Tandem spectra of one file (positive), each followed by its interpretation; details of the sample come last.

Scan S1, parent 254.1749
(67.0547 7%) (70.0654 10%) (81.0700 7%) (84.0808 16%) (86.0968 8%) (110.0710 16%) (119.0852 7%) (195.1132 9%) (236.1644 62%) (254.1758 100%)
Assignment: Ion formula C14H24NO3+; adduct and structure open. (p = 0.99). It comes off at 3.0 min.
Peak formulas, by exact mass: 254.1758 precursor; 236.1644 C14H22NO2+ loss of H2O; 119.0852 C9H11+; 86.0968 C5H12N+; 84.0808 C5H10N+; 81.0700 C6H9+; 70.0654 C4H8N+; 67.0547 C5H7+

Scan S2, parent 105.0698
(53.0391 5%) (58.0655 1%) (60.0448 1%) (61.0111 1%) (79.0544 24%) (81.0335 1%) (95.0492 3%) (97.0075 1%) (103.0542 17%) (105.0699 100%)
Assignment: Ion formula C8H9+; adduct and structure open. (p = 1.00). It comes off at 3.4 min.
Peak formulas, by exact mass: 105.0699 precursor; 79.0544 C6H7+ loss of C2H2; 53.0391 C4H5+ loss of C4H4

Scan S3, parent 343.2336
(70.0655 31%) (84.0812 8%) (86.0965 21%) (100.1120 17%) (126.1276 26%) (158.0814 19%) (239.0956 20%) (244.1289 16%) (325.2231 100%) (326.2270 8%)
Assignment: Ion C16H31N4O4+; neutral C16H30N4O4, RDBE 4; structure open. It comes off at 3.1 min.
Peak formulas, by exact mass: 325.2231 C16H29N4O3+ loss of H2O; 244.1289 C10H18N3O4+ loss of C6H13N; 158.0814 C7H12NO3+; 126.1276 C8H16N+; 100.1120 C6H14N+; 86.0965 C5H12N+; 84.0812 C5H10N+; 70.0655 C4H8N+

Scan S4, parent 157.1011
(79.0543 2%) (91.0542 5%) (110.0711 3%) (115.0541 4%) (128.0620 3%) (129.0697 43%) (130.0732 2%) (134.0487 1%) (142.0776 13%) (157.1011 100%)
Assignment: Ion formula C12H13+; adduct and structure open. (p = 1.00). It comes off at 3.4 min.
Peak formulas, by exact mass: 157.1011 precursor; 142.0776 C11H10+•; 129.0697 C10H9+ loss of C2H4; 115.0541 C9H7+ loss of C3H6; 91.0542 C7H7+ loss of C5H6; 79.0543 C6H7+ loss of C6H6

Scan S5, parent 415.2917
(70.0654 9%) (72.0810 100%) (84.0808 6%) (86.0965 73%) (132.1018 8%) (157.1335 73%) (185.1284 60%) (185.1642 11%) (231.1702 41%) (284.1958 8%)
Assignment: Ion C20H39N4O5+, likely [M+H]+ of C20H38N4O5; structure open. Likely class: Polypeptides. (p = 1.00). It comes off at 3.0 min.
Structure candidates for C20H38N4O5 [M+H]+, most likely first: CCC(C)C(NC(=O)C(NC(=O)C(NC(=O)C(C)N)C(C)CC)C(C)C)C(=O)O (in silico) 0.07; CCC(C)C(NC(=O)C(C)N)C(=O)NC(C(=O)NC(CC(C)C)C(=O)O)C(C)C (in silico) 0.03; something else 0.90
Peak formulas, by exact mass: 284.1958 C14H26N3O3+; 231.1702 C11H23N2O3+; 185.1642 C10H21N2O+; 185.1284 C9H17N2O2+; 157.1335 C8H17N2O+; 132.1018 C6H14NO2+; 86.0965 C5H12N+; 84.0808 C5H10N+; 72.0810 C4H10N+; 70.0654 C4H8N+

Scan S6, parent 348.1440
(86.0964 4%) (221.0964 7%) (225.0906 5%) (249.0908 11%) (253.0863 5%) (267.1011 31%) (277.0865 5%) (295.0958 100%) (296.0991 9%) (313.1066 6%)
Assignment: Ion C18H22NO6+, likely [M+NH4]+ of C18H18O6; structure open. (p = 0.95). It comes off at 3.4 min.
Structure candidates for C18H18O6 [M+NH4]+, most likely first: O=C(O)CCc1ccc(O)c(-c2cc(CCC(=O)O)ccc2O)c1 0.09; 2,2-bis(3-hydroxyphenyl)hexanedioic acid, O=C(O)CCCC(C(=O)O)(c1cccc(O)c1)c1cccc(O)c1 0.04; O=C(O)CCc1cccc(O)c1-c1c(O)cccc1CCC(=O)O (in silico) 0.03; something else 0.84
Peak formulas, by exact mass: 313.1066 C18H17O5+ loss of H2O + NH3; 295.0958 C18H15O4+ loss of 2 H2O + NH3; 277.0865 C18H13O3+ loss of H9NO3; 267.1011 C17H15O3+ loss of CH7NO3; 253.0863 C16H13O3+ loss of C2H9NO3; 249.0908 C17H13O2+ loss of CH9NO4; 225.0906 C15H13O2+; 221.0964 C16H13O+

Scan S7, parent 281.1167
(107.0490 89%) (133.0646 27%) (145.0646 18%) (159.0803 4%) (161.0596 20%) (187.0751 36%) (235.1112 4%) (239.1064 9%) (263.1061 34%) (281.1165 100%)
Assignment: Ion formula C18H17O3+; adduct and structure open. (p = 1.00). It comes off at 3.3 min.
Peak formulas, by exact mass: 281.1165 precursor; 263.1061 C18H15O2+ loss of H2O; 239.1064 C16H15O2+ loss of C2H2O; 187.0751 C12H11O2+ loss of C6H6O; 161.0596 C10H9O2+; 159.0803 C11H11O+; 145.0646 C10H9O+; 133.0646 C9H9O+; 107.0490 C7H7O+

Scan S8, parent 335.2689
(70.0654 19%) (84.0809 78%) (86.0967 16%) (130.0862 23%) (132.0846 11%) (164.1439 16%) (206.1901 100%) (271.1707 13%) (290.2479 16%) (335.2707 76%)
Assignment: Ion formula C20H35N2O2+; adduct and structure open. (p = 0.92). It comes off at 3.3 min.
Peak formulas, by exact mass: 335.2707 precursor; 290.2479 C19H32NO+ loss of CH3NO; 206.1901 C14H24N+; 164.1439 C11H18N+; 130.0862 C6H12NO2+; 86.0967 C5H12N+; 84.0809 C5H10N+; 70.0654 C4H8N+

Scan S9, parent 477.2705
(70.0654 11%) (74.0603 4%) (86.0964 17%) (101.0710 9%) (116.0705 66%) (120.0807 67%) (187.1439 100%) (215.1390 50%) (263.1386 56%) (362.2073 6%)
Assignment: Ion C24H37N4O6+, likely [M+H]+ of C24H36N4O6; structure open. Likely class: Polypeptides. (p = 1.00). It comes off at 3.1 min.
Structure candidates for C24H36N4O6 [M+H]+, most likely first: CCC(C)C(NC(=O)C(N)C(C)O)C(=O)NC(Cc1ccccc1)C(=O)N1CCCC1C(=O)O (in silico) 0.19; CC(C)CC(NC(=O)C(N)C(C)O)C(=O)NC(Cc1ccccc1)C(=O)N1CCCC1C(=O)O (in silico) 0.03; something else 0.78
Peak formulas, by exact mass: 362.2073 C19H28N3O4+; 263.1386 C14H19N2O3+; 215.1390 C10H19N2O3+; 187.1439 C9H19N2O2+; 120.0807 C8H10N+; 116.0705 C5H10NO2+; 101.0710 C4H9N2O+; 86.0964 C5H12N+; 74.0603 C3H8NO+; 70.0654 C4H8N+

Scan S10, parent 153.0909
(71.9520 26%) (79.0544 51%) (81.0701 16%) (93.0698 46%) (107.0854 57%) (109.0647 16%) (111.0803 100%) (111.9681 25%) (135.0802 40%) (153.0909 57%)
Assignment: Ion formula C9H13O2+; adduct and structure open. (p = 1.00). It comes off at 3.3 min.
Peak formulas, by exact mass: 153.0909 precursor; 135.0802 C9H11O+ loss of H2O; 111.0803 C7H11O+ loss of C2H2O; 109.0647 C7H9O+ loss of C2H4O; 107.0854 C8H11+ loss of CH2O2; 93.0698 C7H9+ loss of C2H4O2; 81.0701 C6H9+ loss of C3H4O2; 79.0544 C6H7+ loss of C3H6O2

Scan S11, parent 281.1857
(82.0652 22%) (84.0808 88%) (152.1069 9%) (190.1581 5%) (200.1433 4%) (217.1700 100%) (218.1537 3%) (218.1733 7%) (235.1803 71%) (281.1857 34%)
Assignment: Ion formula probably C15H25N2O3+. (p = 0.62). It comes off at 3.0 min.
Peak formulas, by exact mass: 281.1857 precursor; 235.1803 C14H23N2O+ loss of CH2O2; 217.1700 C14H21N2+ loss of CH2O2 + H2O; 190.1581 C13H20N+ loss of C2H5NO3; 152.1069 C9H14NO+; 84.0808 C5H10N+; 82.0652 C5H8N+

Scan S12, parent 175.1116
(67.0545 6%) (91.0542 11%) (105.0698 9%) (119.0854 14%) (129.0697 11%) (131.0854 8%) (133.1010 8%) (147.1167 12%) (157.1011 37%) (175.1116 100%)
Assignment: Ion formula C12H15O+; adduct and structure open. May be an in-source fragment. (p = 1.00). It comes off at 3.4 min.
Peak formulas, by exact mass: 175.1116 precursor; 157.1011 C12H13+ loss of H2O; 147.1167 C11H15+ loss of CO; 133.1010 C10H13+ loss of C2H2O; 131.0854 C10H11+ loss of C2H4O; 129.0697 C10H9+ loss of C2H6O; 119.0854 C9H11+ loss of C3H4O; 105.0698 C8H9+ loss of C4H6O; 91.0542 C7H7+ loss of C5H8O; 67.0545 C5H7+

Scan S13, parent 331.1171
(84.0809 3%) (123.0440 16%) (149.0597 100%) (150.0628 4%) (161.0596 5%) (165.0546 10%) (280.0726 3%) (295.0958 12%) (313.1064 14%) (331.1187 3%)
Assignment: Ion C18H19O6+, likely [M+H]+ of C18H18O6; structure open. Likely class: Furanoid lignans. (p = 0.99). It comes off at 3.0 min.
Structure candidates for C18H18O6 [M+H]+, most likely first: 3,4-bis[(3,4-dihydroxyphenyl)methyl]oxolan-2-one, O=C1OCC(Cc2ccc(O)c(O)c2)C1Cc1ccc(O)c(O)c1 0.13; O=C1OCC(Cc2cc(O)cc(O)c2)C1Cc1cc(O)cc(O)c1 (in silico) 0.06; something else 0.81
Peak formulas, by exact mass: 331.1187 precursor; 313.1064 C18H17O5+ loss of H2O; 295.0958 C18H15O4+ loss of 2 H2O; 165.0546 C9H9O3+; 161.0596 C10H9O2+; 149.0597 C9H9O2+; 123.0440 C7H7O2+

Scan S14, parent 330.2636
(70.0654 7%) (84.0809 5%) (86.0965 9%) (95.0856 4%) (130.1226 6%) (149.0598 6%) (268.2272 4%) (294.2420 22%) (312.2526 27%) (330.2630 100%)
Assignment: Ion C18H36NO4+, likely [M+H]+ of C18H35NO4; structure open. (p = 0.80). It comes off at 3.1 min.
Structure candidates for C18H35NO4 [M+H]+, most likely first: CC1NC(CCCCCCCCCC(O)CC(=O)O)CCC1O 0.06; CC(O)C1CCC(CCCCCCCCCC(O)CC(=O)O)N1 0.04; something else 0.90
Peak formulas, by exact mass: 330.2630 precursor; 312.2526 C18H34NO3+ loss of H2O; 294.2420 C18H32NO2+ loss of 2 H2O; 268.2272 C16H30NO2+ loss of C2H6O2; 149.0598 C9H9O2+; 130.1226 C7H16NO+; 95.0856 C7H11+; 86.0965 C5H12N+; 84.0809 C5H10N+; 70.0654 C4H8N+

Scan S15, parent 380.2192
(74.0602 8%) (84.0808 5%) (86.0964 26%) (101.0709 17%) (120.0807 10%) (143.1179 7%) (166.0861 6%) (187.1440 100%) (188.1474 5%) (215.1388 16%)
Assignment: Ion C19H30N3O5+, likely [M+H]+ of C19H29N3O5; structure open. Likely class: Polypeptides. (p = 1.00). It comes off at 3.0 min.
Structure candidates for C19H29N3O5 [M+H]+, most likely first: Thr-Ile-Phe, CCC(C)C(NC(=O)C(N)C(C)O)C(=O)NC(Cc1ccccc1)C(=O)O 0.44; Thr-Leu-Phe, CC(C)CC(NC(=O)C(N)C(C)O)C(=O)NC(Cc1ccccc1)C(=O)O 0.07; something else 0.49
Peak formulas, by exact mass: 215.1388 C10H19N2O3+; 187.1440 C9H19N2O2+; 166.0861 C9H12NO2+; 143.1179 C7H15N2O+; 120.0807 C8H10N+; 101.0709 C4H9N2O+; 86.0964 C5H12N+; 84.0808 C5H10N+; 74.0602 C3H8NO+

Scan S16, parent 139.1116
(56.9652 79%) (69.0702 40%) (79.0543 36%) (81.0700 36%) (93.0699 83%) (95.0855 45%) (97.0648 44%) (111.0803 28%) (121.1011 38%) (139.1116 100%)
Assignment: Ion formula C9H15O+; adduct and structure open. (p = 1.00). It comes off at 3.3 min.
Structure candidates, most likely first: Trans,cis-2,6-Nonadienal, CCC=CCCC=CC=O as [M+H]+ 0.06; 4-Hydroxynonenal, CCCCCC(O)C=CC=O as [M+H-H2O]+ 0.05; 2-prop-2-enylcyclohexan-1-one, C=CCC1CCCCC1=O as [M+H]+ 0.03; something else 0.86
Peak formulas, by exact mass: 139.1116 precursor; 121.1011 C9H13+ loss of H2O; 111.0803 C7H11O+ loss of C2H4; 97.0648 C6H9O+ loss of C3H6; 95.0855 C7H11+ loss of C2H4O; 93.0699 C7H9+ loss of C2H6O; 81.0700 C6H9+ loss of C3H6O; 79.0543 C6H7+ loss of C3H8O; 69.0702 C5H9+ loss of C4H6O

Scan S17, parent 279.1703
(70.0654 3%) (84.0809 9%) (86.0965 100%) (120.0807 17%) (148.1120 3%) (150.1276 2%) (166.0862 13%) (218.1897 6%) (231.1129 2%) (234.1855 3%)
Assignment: Ion formula C15H23N2O3+; adduct and structure open. Likely class: Carboxylic acids and derivatives. May be an in-source fragment. (p = 1.00). It comes off at 3.2 min.
Peak formulas, by exact mass: 166.0862 C9H12NO2+; 120.0807 C8H10N+; 86.0965 C5H12N+; 84.0809 C5H10N+

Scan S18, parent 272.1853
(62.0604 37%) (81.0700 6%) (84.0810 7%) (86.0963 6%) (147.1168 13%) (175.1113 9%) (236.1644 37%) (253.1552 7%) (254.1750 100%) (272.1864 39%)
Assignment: Ion formula C14H26NO4+; adduct and structure open. (p = 1.00). It comes off at 3.0 min.
Peak formulas, by exact mass: 272.1864 precursor; 254.1750 C14H24NO3+ loss of H2O; 236.1644 C14H22NO2+ loss of 2 H2O; 175.1113 C12H15O+ loss of C2H11NO3; 147.1168 C11H15+; 86.0963 C5H12N+; 84.0810 C5H10N+; 81.0700 C6H9+; 62.0604 C2H8NO+

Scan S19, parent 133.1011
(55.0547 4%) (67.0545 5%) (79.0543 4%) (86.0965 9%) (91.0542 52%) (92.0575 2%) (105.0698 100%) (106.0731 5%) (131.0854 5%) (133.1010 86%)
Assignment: Ion formula C10H13+; adduct and structure open. (p = 1.00). It comes off at 3.2 min.
Peak formulas, by exact mass: 133.1010 precursor; 105.0698 C8H9+ loss of C2H4; 91.0542 C7H7+ loss of C3H6; 79.0543 C6H7+ loss of C4H6; 67.0545 C5H7+ loss of C5H6

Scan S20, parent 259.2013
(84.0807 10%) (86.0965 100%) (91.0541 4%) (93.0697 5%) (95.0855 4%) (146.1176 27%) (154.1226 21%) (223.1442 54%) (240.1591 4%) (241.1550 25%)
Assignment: Ion C13H27N2O3+, likely [M+H]+ of C13H26N2O3; structure open. Likely class: Carboxylic acids and derivatives. (p = 0.96). It comes off at 3.1 min.
Peak formulas, by exact mass: 154.1226 C9H16NO+; 146.1176 C7H16NO2+; 93.0697 C7H9+; 86.0965 C5H12N+; 84.0807 C5H10N+

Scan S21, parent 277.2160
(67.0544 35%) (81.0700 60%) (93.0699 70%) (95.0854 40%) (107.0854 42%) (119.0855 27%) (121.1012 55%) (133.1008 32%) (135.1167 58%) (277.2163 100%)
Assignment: Level 4: C18H29O2+. It comes off at 3.4 min.
Peak formulas, by exact mass: 277.2163 precursor; 135.1167 C10H15+; 133.1008 C10H13+; 121.1012 C9H13+; 119.0855 C9H11+; 107.0854 C8H11+; 95.0854 C7H11+; 93.0699 C7H9+; 81.0700 C6H9+; 67.0544 C5H7+

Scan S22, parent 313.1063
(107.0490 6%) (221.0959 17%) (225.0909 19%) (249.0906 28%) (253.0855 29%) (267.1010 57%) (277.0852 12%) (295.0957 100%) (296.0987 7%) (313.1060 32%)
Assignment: Ion C18H17O5+, likely [M+H]+ of C18H16O5; structure open. (p = 0.90). It comes off at 3.4 min.
Peak formulas, by exact mass: 313.1060 precursor; 295.0957 C18H15O4+ loss of H2O; 277.0852 C18H13O3+ loss of 2 H2O; 267.1010 C17H15O3+ loss of CH2O2; 253.0855 C16H13O3+ loss of C2H4O2; 249.0906 C17H13O2+ loss of CH2O2 + H2O; 225.0909 C15H13O2+ loss of C3H4O3; 221.0959 C16H13O+ loss of C2H4O4; 107.0490 C7H7O+

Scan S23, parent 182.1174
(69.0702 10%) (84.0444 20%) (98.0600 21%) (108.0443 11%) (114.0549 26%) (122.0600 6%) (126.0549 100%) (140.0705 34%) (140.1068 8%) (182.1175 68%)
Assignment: Ion formula C10H16NO2+; adduct and structure open. (p = 1.00). It comes off at 3.2 min.
Peak formulas, by exact mass: 182.1175 precursor; 140.1068 C8H14NO+ loss of C2H2O; 140.0705 C7H10NO2+ loss of C3H6; 126.0549 C6H8NO2+ loss of C4H8; 122.0600 C7H8NO+ loss of C3H8O; 114.0549 C5H8NO2+ loss of C5H8; 108.0443 C6H6NO+ loss of C4H10O; 98.0600 C5H8NO+ loss of C5H8O; 84.0444 C4H6NO+ loss of C6H10O; 69.0702 C5H9+

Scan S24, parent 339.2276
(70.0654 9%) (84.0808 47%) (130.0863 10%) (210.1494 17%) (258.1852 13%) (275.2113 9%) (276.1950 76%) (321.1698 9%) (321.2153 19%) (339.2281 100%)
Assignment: Ion formula probably C18H31N2O4+. (p = 0.64). It comes off at 3.3 min.
Structure candidates for C18H30N2O4 [M+H]+, most likely first: NC(CCCCn1cccc1CCCCCCCC(=O)O)C(=O)O (in silico) 0.16; something else 0.84
Peak formulas, by exact mass: 339.2281 precursor; 276.1950 C17H26NO2+ loss of CH5NO2; 275.2113 C17H27N2O+ loss of CH2O2 + H2O; 258.1852 C17H24NO+ loss of CH7NO3; 210.1494 C12H20NO2+; 130.0863 C6H12NO2+; 84.0808 C5H10N+; 70.0654 C4H8N+

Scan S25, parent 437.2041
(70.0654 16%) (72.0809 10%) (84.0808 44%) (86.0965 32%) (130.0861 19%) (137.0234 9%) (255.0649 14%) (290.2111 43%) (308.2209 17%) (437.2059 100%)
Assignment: Ion C23H30N2NaO5+, likely [M+Na]+ of C23H30N2O5; structure open. Likely class: Phenols. Another ion of the same compound would help confirm this. (p = 0.91). It comes off at 3.3 min.
Peak formulas, by exact mass: 437.2059 precursor; 290.2111 C18H28NO2+; 255.0649 C15H11O4+; 137.0234 C7H5O3+; 130.0861 C6H12NO2+; 86.0965 C5H12N+; 84.0808 C5H10N+; 72.0809 C4H10N+; 70.0654 C4H8N+

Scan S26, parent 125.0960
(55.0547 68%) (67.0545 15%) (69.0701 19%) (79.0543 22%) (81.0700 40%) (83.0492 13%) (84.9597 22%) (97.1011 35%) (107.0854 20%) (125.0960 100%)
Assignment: Ion formula C8H13O+; adduct and structure open. (p = 1.00). It comes off at 3.2 min.
Peak formulas, by exact mass: 125.0960 precursor; 107.0854 C8H11+ loss of H2O; 97.1011 C7H13+ loss of CO; 83.0492 C5H7O+ loss of C3H6; 81.0700 C6H9+ loss of C2H4O; 79.0543 C6H7+ loss of C2H6O; 69.0701 C5H9+ loss of C3H4O; 67.0545 C5H7+ loss of C3H6O; 55.0547 C4H7+ loss of C4H6O

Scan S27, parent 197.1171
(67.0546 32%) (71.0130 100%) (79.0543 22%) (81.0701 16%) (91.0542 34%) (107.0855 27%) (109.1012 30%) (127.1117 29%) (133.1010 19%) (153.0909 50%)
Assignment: Formula only (level 4): ion C11H17O3+; adduct uncertain. It comes off at 3.1 min.
Peak formulas, by exact mass: 153.0909 C9H13O2+ loss of C2H4O; 133.1010 C10H13+ loss of CH2O2 + H2O; 127.1117 C8H15O+ loss of C3H2O2; 109.1012 C8H13+ loss of C3H4O3; 107.0855 C8H11+ loss of C3H6O3; 91.0542 C7H7+; 81.0701 C6H9+; 79.0543 C6H7+; 71.0130 C3H3O2+; 67.0546 C5H7+

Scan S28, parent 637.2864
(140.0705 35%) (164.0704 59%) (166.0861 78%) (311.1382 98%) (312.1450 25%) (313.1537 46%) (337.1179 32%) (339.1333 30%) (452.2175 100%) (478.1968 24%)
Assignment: Ion C33H41N4O9+, likely [M+H]+ of C33H40N4O9; structure open. Likely class: Tetrapyrroles and derivatives. (p = 0.91). It comes off at 3.1 min.
Structure candidates for C33H40N4O9 [M+H]+, most likely first: CC1=C(CCC(=O)O)C(=Cc2[nH]c(CC3NC(=O)C(C(O)CO)=C3C)c(C)c2CCC(=O)O)N=C1C=C1NC(=O)C(C)=C1CCO (in silico) 0.06; Cc1c(C=O)[nH]c(Cc2[nH]c3c(c2C)C(=O)C(C(=O)O)C3c2[nH]c(CC3NC(=O)C(CO)C3C)c(C)c2CCC(=O)O)c1CCO (in silico) 0.05; something else 0.89
Peak formulas, by exact mass: 478.1968 C26H28N3O6+; 452.2175 C25H30N3O5+; 339.1333 C19H19N2O4+; 337.1179 C19H17N2O4+; 313.1537 C18H21N2O3+; 312.1450 C15H22NO6+; 311.1382 C18H19N2O3+; 166.0861 C9H12NO2+; 164.0704 C9H10NO2+; 140.0705 C7H10NO2+

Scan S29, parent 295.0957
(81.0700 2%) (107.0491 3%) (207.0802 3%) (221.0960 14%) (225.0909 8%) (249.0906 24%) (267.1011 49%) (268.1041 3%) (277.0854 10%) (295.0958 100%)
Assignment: Ion formula C18H15O4+; adduct and structure open. (p = 1.00). It comes off at 3.4 min.
Peak formulas, by exact mass: 295.0958 precursor; 277.0854 C18H13O3+ loss of H2O; 267.1011 C17H15O3+ loss of CO; 249.0906 C17H13O2+ loss of CH2O2; 225.0909 C15H13O2+ loss of C3H2O2; 221.0960 C16H13O+ loss of C2H2O3; 207.0802 C15H11O+ loss of C3H4O3; 107.0491 C7H7O+; 81.0700 C6H9+

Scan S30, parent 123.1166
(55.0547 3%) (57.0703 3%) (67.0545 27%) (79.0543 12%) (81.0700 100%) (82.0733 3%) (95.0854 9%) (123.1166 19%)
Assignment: Ion formula C9H15+; adduct and structure open. May be an in-source fragment. (p = 1.00). It comes off at 3.4 min.
Peak formulas, by exact mass: 123.1166 precursor; 95.0854 C7H11+ loss of C2H4; 81.0700 C6H9+ loss of C3H6; 79.0543 C6H7+ loss of C3H8; 67.0545 C5H7+ loss of C4H8

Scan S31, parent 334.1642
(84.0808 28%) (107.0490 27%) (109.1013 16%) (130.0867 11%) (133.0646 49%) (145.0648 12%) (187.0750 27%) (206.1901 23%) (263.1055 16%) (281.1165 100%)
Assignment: Ion formula C18H24NO5+; adduct and structure open. (p = 0.99). It comes off at 3.3 min.
Peak formulas, by exact mass: 281.1165 C18H17O3+ loss of 2 H2O + NH3; 263.1055 C18H15O2+ loss of H9NO3; 187.0750 C12H11O2+; 145.0648 C10H9O+; 133.0646 C9H9O+; 109.1013 C8H13+; 107.0490 C7H7O+

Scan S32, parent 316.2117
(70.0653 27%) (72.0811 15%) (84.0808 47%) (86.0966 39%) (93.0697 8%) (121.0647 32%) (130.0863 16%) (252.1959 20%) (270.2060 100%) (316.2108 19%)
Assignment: Ion C16H30NO5+, likely [M+H]+ of C16H29NO5; structure open. Likely class: Carboxylic acids and derivatives. (p = 0.91). It comes off at 3.1 min.
Peak formulas, by exact mass: 316.2108 precursor; 270.2060 C15H28NO3+ loss of CH2O2; 252.1959 C15H26NO2+ loss of CH2O2 + H2O; 130.0863 C6H12NO2+; 121.0647 C8H9O+; 93.0697 C7H9+; 86.0966 C5H12N+; 84.0808 C5H10N+; 72.0811 C4H10N+; 70.0653 C4H8N+

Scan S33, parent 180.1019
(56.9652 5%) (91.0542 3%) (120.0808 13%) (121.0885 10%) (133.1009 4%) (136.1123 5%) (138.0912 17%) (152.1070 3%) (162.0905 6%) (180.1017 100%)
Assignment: Ion formula C10H14NO2+; adduct and structure open. (p = 0.99). It comes off at 3.2 min.
Peak formulas, by exact mass: 180.1017 precursor; 162.0905 C10H12NO+ loss of H2O; 152.1070 C9H14NO+ loss of CO; 138.0912 C8H12NO+ loss of C2H2O; 136.1123 C9H14N+ loss of CO2; 121.0885 C8H11N+•; 120.0808 C8H10N+ loss of C2H4O2; 91.0542 C7H7+ loss of C3H7NO2

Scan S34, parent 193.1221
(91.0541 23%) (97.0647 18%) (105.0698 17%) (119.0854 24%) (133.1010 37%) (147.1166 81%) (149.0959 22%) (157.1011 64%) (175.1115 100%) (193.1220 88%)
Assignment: Ion formula C12H17O2+; adduct and structure open. (p = 1.00). It comes off at 3.3 min.
Peak formulas, by exact mass: 193.1220 precursor; 175.1115 C12H15O+ loss of H2O; 157.1011 C12H13+ loss of 2 H2O; 149.0959 C10H13O+ loss of C2H4O; 147.1166 C11H15+ loss of CH2O2; 133.1010 C10H13+ loss of C2H4O2; 119.0854 C9H11+ loss of C3H6O2; 105.0698 C8H9+ loss of C4H8O2; 97.0647 C6H9O+ loss of C6H8O; 91.0541 C7H7+

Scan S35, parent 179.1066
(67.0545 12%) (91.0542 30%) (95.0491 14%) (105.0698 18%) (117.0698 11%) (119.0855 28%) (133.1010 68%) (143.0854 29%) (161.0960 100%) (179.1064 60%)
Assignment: Ion C11H15O2+, likely [M+H]+ of C11H14O2; structure open. (p = 0.73). It comes off at 3.2 min.
Peak formulas, by exact mass: 179.1064 precursor; 161.0960 C11H13O+ loss of H2O; 143.0854 C11H11+ loss of 2 H2O; 133.1010 C10H13+ loss of CH2O2; 119.0855 C9H11+ loss of C2H4O2; 117.0698 C9H9+ loss of C2H6O2; 105.0698 C8H9+ loss of C3H6O2; 95.0491 C6H7O+ loss of C5H8O; 91.0542 C7H7+ loss of C4H8O2; 67.0545 C5H7+

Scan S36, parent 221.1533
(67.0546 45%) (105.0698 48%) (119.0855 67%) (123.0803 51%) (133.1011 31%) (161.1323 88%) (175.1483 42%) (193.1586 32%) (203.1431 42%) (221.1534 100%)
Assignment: Ion formula C14H21O2+; adduct and structure open. (p = 1.00). It comes off at 3.4 min.
Peak formulas, by exact mass: 221.1534 precursor; 203.1431 C14H19O+ loss of H2O; 193.1586 C13H21O+ loss of CO; 175.1483 C13H19+ loss of CH2O2; 161.1323 C12H17+ loss of C2H4O2; 133.1011 C10H13+ loss of C4H8O2; 123.0803 C8H11O+ loss of C6H10O; 119.0855 C9H11+; 105.0698 C8H9+; 67.0546 C5H7+

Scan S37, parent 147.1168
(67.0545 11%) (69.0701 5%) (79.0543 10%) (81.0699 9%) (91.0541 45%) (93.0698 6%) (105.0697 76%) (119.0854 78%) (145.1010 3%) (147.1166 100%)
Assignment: Ion formula C11H15+; adduct and structure open. (p = 1.00). It comes off at 3.3 min.
Peak formulas, by exact mass: 147.1166 precursor; 119.0854 C9H11+ loss of C2H4; 105.0697 C8H9+ loss of C3H6; 93.0698 C7H9+ loss of C4H6; 91.0541 C7H7+ loss of C4H8; 81.0699 C6H9+ loss of C5H6; 79.0543 C6H7+ loss of C5H8; 69.0701 C5H9+ loss of C6H6; 67.0545 C5H7+ loss of C6H8

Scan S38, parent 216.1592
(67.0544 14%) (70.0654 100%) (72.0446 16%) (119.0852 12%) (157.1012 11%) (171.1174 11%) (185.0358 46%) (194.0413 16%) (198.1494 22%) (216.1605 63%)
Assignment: Ion formula C11H22NO3+; adduct and structure open. (p = 0.98). It comes off at 3.4 min.
Peak formulas, by exact mass: 216.1605 precursor; 198.1494 C11H20NO2+ loss of H2O; 119.0852 C9H11+ loss of C2H11NO3; 72.0446 C3H6NO+; 70.0654 C4H8N+; 67.0544 C5H7+

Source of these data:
Sample origin: Mus musculus
Instrument: Q Exactive
Extract: methanol-water (1:1)
Strain: C57BL/6N
Treatment: BBS (control)
Latitude and longitude as deposited: 42.06 N, 87.67 W
Material: stool
Method: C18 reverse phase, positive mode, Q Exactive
Sleep: sleep deprivation
Time: necropsy
Data set: ONR Primary - Stool
Tags: sleep, GNPS, ONR, Stool, Metabolomics
Repository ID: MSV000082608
